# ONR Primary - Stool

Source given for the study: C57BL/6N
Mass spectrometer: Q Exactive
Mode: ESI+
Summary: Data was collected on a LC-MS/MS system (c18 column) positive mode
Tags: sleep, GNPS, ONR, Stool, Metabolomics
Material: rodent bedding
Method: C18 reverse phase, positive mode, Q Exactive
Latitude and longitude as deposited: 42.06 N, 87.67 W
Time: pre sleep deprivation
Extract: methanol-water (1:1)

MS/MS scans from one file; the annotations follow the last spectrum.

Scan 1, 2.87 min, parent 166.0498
84.960 3
95.049 11 C6H7O+ (loss of C2HNO2)
102.970 1
110.060 6 C6H8NO+ (loss of C2O2)
122.060 9 C7H8NO+ (loss of CO2)
123.044 12 C7H7O2+ (loss of HNCO)
138.055 3 C7H8NO2+ (loss of CO)
141.055 2
142.967 1
147.044 1
151.027 3 C7H5NO3+•
166.050 100 C8H8NO3+ (precursor)
Scan 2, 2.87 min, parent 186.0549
89.039 7 C7H5+ (loss of C4H3NO2)
117.033 34 C8H5O+ (loss of C3H3NO)
130.065 2
135.044 2
145.028 100 C9H5O2+ (loss of C2H3N)
146.032 6
158.060 16 C10H8NO+ (loss of CO)
186.055 27 C11H8NO2+ (precursor)
Scan 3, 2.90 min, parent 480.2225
75.044 2
91.054 2
93.034 14 C6H5O+
93.070 3
106.041 8
121.065 15 C8H9O+
125.060 8 C7H9O2+
149.060 44 C9H9O2+
150.063 2
151.075 3
153.091 15 C9H13O2+
167.070 2
177.055 38 C10H9O3+
181.086 32 C10H13O3+
191.070 3
209.081 100 C11H13O4+
210.085 6
Scan 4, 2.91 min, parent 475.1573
163.039 3
177.053 3
205.047 73 C9H10NaO4+
206.050 3
217.047 3
231.063 3
235.057 4
250.081 100 C11H15NaO5+•
251.087 11
401.120 3
445.147 2
475.157 47 C22H28NaO10+ (precursor)
Scan 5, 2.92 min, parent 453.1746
73.029 17 C3H5O2+
95.049 7 C6H7O+
107.049 11 C7H7O+
111.044 11 C6H7O2+
121.065 8 C8H9O+
123.044 28 C7H7O2+
137.060 10 C8H9O2+
140.047 41 C7H8O3+•
141.055 16 C7H9O3+
149.060 17 C9H9O2+
151.076 15 C9H11O2+
155.070 100 C8H11O3+
165.055 10 C9H9O3+
167.070 26 C9H11O3+
177.055 21 C10H9O3+
179.070 20 C10H11O3+
181.049 49 C9H9O4+
181.086 19 C10H13O3+
183.065 16 C9H11O4+
191.072 6
195.065 29 C10H11O4+
208.073 16 C11H12O4+•
209.081 12 C11H13O4+
211.097 25 C11H15O4+
225.076 29 C11H13O5+
226.083 9
227.092 11 C11H15O5+
232.070 23
Scan 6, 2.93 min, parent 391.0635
117.033 3
145.028 39 C9H5O2+
146.032 2
177.055 100 C10H9O3+
178.058 4
197.006 7 C6H6NaO6+
199.036 71 C10H8NaO3+
200.040 3
215.016 55 C6H8NaO7+
216.020 2
217.047 2
229.123 3
391.060 4 C16H16NaO10+ (precursor)
Scan 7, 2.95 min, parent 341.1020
131.049 8 C9H7O+
137.060 9 C8H9O2+
145.028 3
151.039 4
163.075 12 C10H11O2+
177.055 8 C10H9O3+
178.058 8
205.065 7 C15H9O+
219.080 4
222.068 3
233.060 7 C16H9O2+
234.067 9
237.091 33 C16H13O2+
238.095 4
247.075 7 C17H11O2+ (loss of C2H6O4)
250.062 9
263.070 7 C17H11O3+ (loss of C2H6O3)
265.086 100 C17H13O3+ (loss of C2H4O3)
266.090 11
282.088 8
291.065 15 C18H11O4+ (loss of CH6O2)
297.112 34 C18H17O4+ (loss of CO2)
298.115 3
308.068 6
309.075 4
323.091 29 C19H15O5+ (loss of H2O)
324.093 4
341.101 6 C19H17O6+ (precursor)
Scan 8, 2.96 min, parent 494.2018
60.896 2
86.096 3
93.033 12 C6H5O+
94.989 3
121.065 5 C8H9O+
122.027 4
137.060 11 C8H9O2+
145.029 4 C9H5O2+
149.060 35 C9H9O2+
151.075 3
153.091 6 C9H13O2+
163.039 17 C9H7O3+
167.071 10 C9H11O3+
175.075 6 C11H11O2+
177.055 42 C10H9O3+
179.071 4
180.078 3
181.049 5 C9H9O4+
181.086 30 C10H13O3+
182.094 6
191.070 10 C11H11O3+
192.078 15 C11H12O3+•
195.065 10 C10H11O4+
209.081 100 C11H13O4+
210.089 20 C11H14O4+•
219.066 5 C12H11O4+
223.060 95 C11H11O5+
280.104 3
Scan 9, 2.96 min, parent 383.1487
145.029 4 C9H5O2+
177.055 23 C10H9O3+
201.092 4 C13H13O2+
221.045 9 C11H9O5+
229.085 13 C14H13O3+
231.081 5 C17H11O+
247.076 4 C17H11O2+
248.081 7
259.075 3
261.091 4 C18H13O2+
263.106 10 C18H15O2+
265.085 5 C17H13O3+
276.076 6
277.083 4
290.095 5
291.103 24
293.080 6 C18H13O4+ (loss of C4H10O2)
307.096 13 C19H15O4+ (loss of C3H8O2)
308.104 4 C19H16O4+•
319.096 12 C20H15O4+ (loss of C2H8O2)
323.126 11
337.107 13 C20H17O5+ (loss of C2H6O)
350.119 4
351.123 17 C21H19O5+ (loss of CH4O)
352.129 5
353.102 23 C20H17O6+ (loss of C2H6)
368.126 31 C21H20O6+•
383.150 100 C22H23O6+ (precursor)
Scan 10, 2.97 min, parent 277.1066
128.062 4
143.086 13 C11H11+
151.039 6 C8H7O3+
160.052 8
161.060 9 C10H9O2+
171.080 9 C12H11O+
189.055 7 C11H9O3+ (loss of C4H8O2)
189.090 2
207.066 8 C11H11O4+ (loss of C4H6O)
207.101 4
213.091 11 C14H13O2+ (loss of CH2O2 + H2O)
217.050 2
231.102 82 C14H15O3+ (loss of CH2O2)
232.106 6
241.086 29 C15H13O3+ (loss of 2 H2O)
259.096 100 C15H15O4+ (loss of H2O)
260.099 9
277.108 28 C15H17O5+ (precursor)
Scan 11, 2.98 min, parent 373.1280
103.054 11 C8H7+
119.049 7 C8H7O+
131.049 76 C9H7O+
132.081 11
137.060 100 C8H9O2+
145.028 74 C9H5O2+
147.044 17 C9H7O2+
149.060 25 C9H9O2+
161.060 17 C10H9O2+
163.075 77 C10H11O2+
167.070 16 C9H11O3+
175.075 7 C11H11O2+
177.055 99 C10H9O3+
179.070 10 C10H11O3+
180.078 13 C10H12O3+•
181.086 7 C10H13O3+
193.087 10 C11H13O3+
201.054 48 C12H9O3+
205.086 7 C12H13O3+
219.065 7 C12H11O4+
253.086 24 C16H13O3+
267.101 6 C17H15O3+
295.096 7 C18H15O4+ (loss of C2H6O3)
313.107 26 C18H17O5+ (loss of C2H4O2)
325.106 13 C19H17O5+ (loss of CH4O2)
327.123 7 C19H19O5+ (loss of CH2O2)
341.100 27
373.128 19 C20H21O7+ (precursor)
Scan 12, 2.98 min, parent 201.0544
81.070 1
91.054 1
103.054 1
107.049 1
107.085 2
115.055 4 C9H7+ (loss of C3H2O3)
117.070 5 C9H9+ (loss of C3O3)
119.085 1
131.085 2
141.033 1
143.049 2 C10H7O+ (loss of C2H2O2)
145.065 11 C10H9O+ (loss of C2O2)
145.101 4
155.085 2
157.100 2
158.036 12 C10H6O2+•
159.080 2
159.092 2
159.117 3
162.031 2
173.060 31 C11H9O2+ (loss of CO)
173.095 1
173.132 2
174.064 2
183.116 3
186.031 7 C11H6O3+•
191.070 6
201.054 100 C12H9O3+ (precursor)
Scan 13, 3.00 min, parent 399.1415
86.096 1
137.093 1
167.070 3 C9H11O3+
181.049 1 C9H9O4+
187.037 1 C9H8NaO3+
192.189 1
202.060 20 C10H11NaO3+•
203.065 1
247.074 1
367.117 1
368.122 1
389.397 1
399.141 100 C20H24NaO7+ (precursor)
Scan 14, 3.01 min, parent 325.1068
81.034 13 C5H5O+
133.028 49 C8H5O2+
135.044 6 C8H7O2+
137.060 16 C8H9O2+
145.028 8 C9H5O2+
149.060 8 C9H9O2+
150.067 7
151.040 5 C8H7O3+
163.039 100 C9H7O3+
173.060 6 C11H9O2+
175.039 9 C10H7O3+
181.049 6 C9H9O4+
186.031 7
201.055 41 C12H9O3+
205.065 11 C15H9O+
233.060 19 C16H9O2+ (loss of C3H8O3)
234.066 6
237.091 11 C16H13O2+ (loss of C3H4O3)
250.063 11 C16H10O3+•
264.077 7
265.086 35 C17H13O3+ (loss of C2H4O2)
278.057 9
292.073 23 C18H12O4+•
293.080 37 C18H13O4+ (loss of CH4O)
297.111 7
307.097 45 C19H15O4+ (loss of H2O)
310.084 6
325.106 41 C19H17O5+ (precursor)
Scan 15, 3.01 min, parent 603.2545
72.081 2
89.107 3
145.028 18 C9H5O2+
177.054 100 C10H9O3+
178.058 5
248.128 5 C14H18NO3+
265.154 19 C14H21N2O3+
321.097 2
Scan 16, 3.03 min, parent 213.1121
55.055 12
73.065 3 C4H9O+
79.054 4 C6H7+
83.049 14 C5H7O+
85.065 3
93.070 3
101.060 9 C5H9O2+
107.085 16 C8H11+
109.065 7 C7H9O+
111.080 5 C7H11O+
113.060 9 C6H9O2+
125.060 15 C7H9O2+ (loss of C4H8O2)
135.044 4 C8H7O2+ (loss of C3H10O2)
135.080 17 C9H11O+ (loss of C2H6O3)
137.059 4 C8H9O2+ (loss of C3H8O2)
137.096 5 C9H13O+ (loss of C2H4O3)
139.039 32 C7H7O3+ (loss of C4H10O)
139.075 20 C8H11O2+ (loss of C3H6O2)
139.112 16 C9H15O+ (loss of C2H2O3)
157.086 4 C8H13O3+ (loss of C3H4O)
163.075 12 C10H11O2+ (loss of CH6O2)
165.091 8 C10H13O2+ (loss of CH4O2)
167.070 23 C9H11O3+ (loss of C2H6O)
167.107 14 C10H15O2+ (loss of CH2O2)
181.086 4 C10H13O3+ (loss of CH4O)
195.102 83 C11H15O3+ (loss of H2O)
196.105 4
213.112 100 C11H17O4+ (precursor)
Scan 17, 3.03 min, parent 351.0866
97.029 2
145.029 6 C9H5O2+
147.044 14 C9H7O2+
177.055 26 C10H9O3+
227.082 9
235.076 32 C16H11O2+
248.046 5
263.070 37 C17H11O3+ (loss of C3H4O3)
264.075 2
265.049 7 C16H9O4+ (loss of C4H6O2)
280.072 12 C17H12O4+•
291.065 100 C18H11O4+ (loss of C2H4O2)
292.069 17
293.043 6
295.097 2
308.068 63 C18H12O5+•
308.103 3
309.072 3
319.059 24 C19H11O5+ (loss of CH4O)
323.091 92 C19H15O5+ (loss of CO)
324.095 9
336.063 7
351.086 44 C20H15O6+ (precursor)
Scan 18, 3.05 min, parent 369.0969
81.034 4 C5H5O+
119.049 7 C8H7O+
137.059 4 C8H9O2+
145.028 12 C9H5O2+
147.044 17 C9H7O2+
151.039 71 C8H7O3+
161.060 3
175.039 31 C10H7O3+
177.055 40 C10H9O3+
201.054 8 C12H9O3+
207.065 55 C11H11O4+
217.049 7 C12H9O4+
235.178 4
245.020 4
245.044 100 C13H9O5+
263.071 5 C17H11O3+
265.087 4 C17H13O3+
291.064 5 C18H11O4+ (loss of C2H6O3)
292.070 4
293.081 4 C18H13O4+ (loss of C2H4O3)
308.067 23 C18H12O5+•
309.074 5
323.091 20 C19H15O5+ (loss of CH2O2)
336.063 4
337.069 4
351.086 39 C20H15O6+ (loss of H2O)
352.093 6
369.096 33 C20H17O7+ (precursor)
Scan 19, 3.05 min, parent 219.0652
81.070 8
91.054 10 C7H7+
95.085 10
105.070 11 C8H9+
115.054 15 C9H7+
117.070 11 C9H9+
119.085 8 C9H11+ (loss of C3O4)
131.049 9 C9H7O+ (loss of C3H4O3)
131.085 13 C10H11+ (loss of C2O4)
133.065 7 C9H9O+ (loss of C3H2O3)
133.101 7
143.049 8 C10H7O+ (loss of C2H4O3)
145.065 22 C10H9O+ (loss of C2H2O3)
145.101 13
159.044 14 C10H7O2+ (loss of C2H4O2)
159.117 16
160.052 44 C10H8O2+•
163.076 10 C10H11O2+ (loss of C2O2)
173.060 43 C11H9O2+ (loss of CH2O2)
173.132 26
175.075 100 C11H11O2+ (loss of CO2)
177.054 12 C10H9O3+ (loss of C2H2O)
187.039 12 C11H7O3+ (loss of CH4O)
191.070 26 C11H11O3+ (loss of CO)
201.054 80 C12H9O3+ (loss of H2O)
201.127 13
201.163 7
219.065 41 C12H11O4+ (precursor)
Scan 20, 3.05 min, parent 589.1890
129.162 1
145.028 1 C9H5O2+
151.039 2 C8H7O3+
176.043 1
177.055 21 C10H9O3+
205.047 27 C9H10NaO4+
216.038 1
235.059 1
250.081 22 C11H15NaO5+•
251.089 15 C11H16NaO5+
252.092 1
328.679 1
361.089 17 C16H18NaO8+
398.095 1
485.146 1
589.189 100 C27H34NaO13+ (precursor)

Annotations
1 (166.0498): [M+H]+ of C8H7NO3. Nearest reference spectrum Coixol, COc1ccc2[nH]c(=O)oc2c1; the fit is partial, so an isomer is as likely. Compound class: Organoheterocyclic compounds / Benzoxazoles.
2 (186.0549): Ion formula C11H8NO2+; adduct and structure open.
3 (480.2225): Likely formula C24H30O9 ([M+NH4]+, ion C24H34NO9+).
4 (475.1573): Likely formula C22H28O10 ([M+Na]+, ion C22H28NaO10+).
5 (453.1746): Ion formula C22H29O10+; adduct and structure open. Another ion of the same compound would help confirm this.
6 (391.0635): Likely formula C16H16O10 ([M+Na]+, ion C16H16NaO10+).
Candidates for C16H16O10 [M+Na]+, with the chance of each: COc1cc(C=CC(=O)OC(=O)CC(O)(CC(=O)O)C(=O)O)ccc1O, p=21%; COc1cc(C=CC(=O)OC(C(=O)O)C(CC(=O)O)C(=O)O)ccc1O (in silico), p=9%; other, p=70%
7 (341.1020): Ion formula C19H17O6+; adduct and structure open. Possibly an in-source product of 11.
8 (494.2018): Likely formula C24H28O10 ([M+NH4]+, ion C24H32NO10+).
Candidates for C24H28O10 [M+NH4]+, with the chance of each: COc1cc(C(=O)C(COC(C)=O)Oc2c(OC)cc(C)cc2OC)cc(OC)c1OC(C)=O, p=8%; COc1cc(C(OC(C)=O)C(C)Oc2c(OC)cc(C=CC(=O)O)cc2OC)cc(OC)c1O (in silico), p=4%; other, p=88%
9 (383.1487): Ion formula C22H23O6+; adduct and structure open.
10 (277.1066): Likely formula C15H16O5 ([M+H]+, ion C15H17O5+).
11 (373.1280): Ion formula C20H21O7+; adduct and structure open.
12 (201.0544): Ion formula C12H9O3+; adduct and structure open.
13 (399.1415): Likely formula C20H24O7 ([M+Na]+, ion C20H24NaO7+).
Candidates for C20H24O7 [M+Na]+, with the chance of each: COc1cc(C(O)C(CO)Oc2ccc(C=CCO)cc2OC)ccc1O, p=20%; other, p=80%
14 (325.1068): Ion formula C19H17O5+; adduct and structure open.
15 (603.2545): Ion formula C30H39N2O11+; adduct and structure open.
16 (213.1121): Likely formula C11H16O4 ([M+H]+, ion C11H17O4+).
17 (351.0866): Ion formula C20H15O6+; adduct and structure open.
18 (369.0969): Ion formula C20H17O7+; adduct and structure open.
19 (219.0652): Ion formula C12H11O4+; adduct and structure open.
20 (589.1890): Likely formula C27H34O13 ([M+Na]+, ion C27H34NaO13+).
Candidates for C27H34O13 [M+Na]+, with the chance of each: COc1cc(C=CC(=O)OCC2OC(Oc3c(OC)cc(CC(O)CO)cc3OC)C(O)C(O)C2O)ccc1O (in silico), p=14%; other, p=86%
